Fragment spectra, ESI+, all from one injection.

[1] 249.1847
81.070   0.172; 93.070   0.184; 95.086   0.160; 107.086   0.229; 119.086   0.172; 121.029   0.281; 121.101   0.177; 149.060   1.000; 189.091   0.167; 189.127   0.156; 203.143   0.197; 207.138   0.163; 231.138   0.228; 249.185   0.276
Composition C16H25O2+; not identified further. RT = 8.4 min

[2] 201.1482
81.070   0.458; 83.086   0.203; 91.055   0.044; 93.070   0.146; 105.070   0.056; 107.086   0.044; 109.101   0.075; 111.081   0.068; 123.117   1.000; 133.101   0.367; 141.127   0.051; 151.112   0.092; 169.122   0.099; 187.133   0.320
C11H21O3+; most likely C11H20O3 as [M+H]+. No structure assigned. RT = 8.4 min

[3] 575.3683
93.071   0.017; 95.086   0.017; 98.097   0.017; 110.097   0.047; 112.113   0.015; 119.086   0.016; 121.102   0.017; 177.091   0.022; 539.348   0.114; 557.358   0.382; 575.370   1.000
Best ion formula, uncertain: C32H51N2O7+. RT = 8.4 min

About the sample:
Source given for the study: environmental samples
Instrument: Q Exactive
Storage ph: 7
Material: seawater extracted on PPL resin
Time: 20 h
Treatment: xenobiotic mix spike
Dose: 0 ng
Setting: coastal seawater pier
Title: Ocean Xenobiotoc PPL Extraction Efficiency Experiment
